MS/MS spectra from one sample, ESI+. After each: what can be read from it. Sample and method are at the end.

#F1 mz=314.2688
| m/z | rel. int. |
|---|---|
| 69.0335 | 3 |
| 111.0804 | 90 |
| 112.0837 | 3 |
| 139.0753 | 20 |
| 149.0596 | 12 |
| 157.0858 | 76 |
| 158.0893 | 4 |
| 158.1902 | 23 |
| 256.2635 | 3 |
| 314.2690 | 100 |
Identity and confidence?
Ion formula C18H36NO3+; adduct and structure open. Confidence 0.99. Retention time: 260 s.
Peaks:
111.0804 C7H11O+
139.0753 C8H11O2+ (loss of C10H25NO)
157.0858 C8H13O3+ (loss of C10H23N)
158.1902 C10H24N+ (loss of C8H12O3)
314.2690 precursor

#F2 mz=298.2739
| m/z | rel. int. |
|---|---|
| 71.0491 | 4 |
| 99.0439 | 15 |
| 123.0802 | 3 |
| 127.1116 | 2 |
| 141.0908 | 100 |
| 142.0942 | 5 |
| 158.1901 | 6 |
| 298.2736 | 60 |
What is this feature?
Ion formula C18H36NO2+; adduct and structure open. Confidence 1.00. Retention time: 261 s.
Peaks:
71.0491 C4H7O+
99.0439 C5H7O2+ (loss of C13H29N)
141.0908 C8H13O2+ (loss of C10H23N)
158.1901 C10H24N+ (loss of C8H12O2)
298.2736 precursor

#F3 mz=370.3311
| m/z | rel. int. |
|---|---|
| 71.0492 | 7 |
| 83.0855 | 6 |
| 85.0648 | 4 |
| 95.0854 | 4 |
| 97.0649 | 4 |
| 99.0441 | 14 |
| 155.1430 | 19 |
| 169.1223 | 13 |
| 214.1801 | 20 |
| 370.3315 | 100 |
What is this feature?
Ion formula probably C22H44NO3+. Confidence 0.77. Retention time: 264 s.
Peaks:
71.0492 C4H7O+
83.0855 C6H11+
85.0648 C5H9O+
95.0854 C7H11+
97.0649 C6H9O+
99.0441 C5H7O2+
155.1430 C10H19O+
169.1223 C10H17O2+
214.1801 C12H24NO2+ (loss of C10H20O)
370.3315 precursor

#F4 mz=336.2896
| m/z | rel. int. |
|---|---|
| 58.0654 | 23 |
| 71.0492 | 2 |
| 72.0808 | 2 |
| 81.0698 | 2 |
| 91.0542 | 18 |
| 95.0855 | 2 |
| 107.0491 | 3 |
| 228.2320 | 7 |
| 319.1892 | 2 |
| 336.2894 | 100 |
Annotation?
Ion formula C21H38NO2+; adduct and structure open. Class: Benzene and substituted derivatives. Confidence 1.00. Retention time: 264 s.
Peaks:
58.0654 C3H8N+
71.0492 C4H7O+
72.0808 C4H10N+
81.0698 C6H9+
91.0542 C7H7+
95.0855 C7H11+
107.0491 C7H7O+
228.2320 C14H30NO+ (loss of C7H8O)
336.2894 precursor

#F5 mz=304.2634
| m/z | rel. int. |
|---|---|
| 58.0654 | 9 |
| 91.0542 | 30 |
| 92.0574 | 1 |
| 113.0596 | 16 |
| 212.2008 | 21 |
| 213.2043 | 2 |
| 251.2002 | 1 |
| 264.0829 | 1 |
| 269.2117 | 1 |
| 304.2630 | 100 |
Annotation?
C20H34NO+; most likely C20H34NO as [M]+. No structure assigned. Class: Benzene and substituted derivatives. Confidence 0.90. Retention time: 265 s.
Peaks:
58.0654 C3H8N+
91.0542 C7H7+
212.2008 C13H26NO+ (loss of C7H8)
304.2630 precursor
Structure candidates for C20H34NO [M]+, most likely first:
CC(=O)CCCCCCCCC[N+](C)(C)Cc1ccccc1 (in silico), p=22%
something else, p=78%

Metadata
Source given for the study: built environment
Mass spectrometer: Q Exactive
Setting: research building
Method: C18 positive ESI Q Exactive Plus
Material: metal surface swab
Surface location: garbage_can
Extract: 50% ethanol
Project: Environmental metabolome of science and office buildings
Tags: built environment
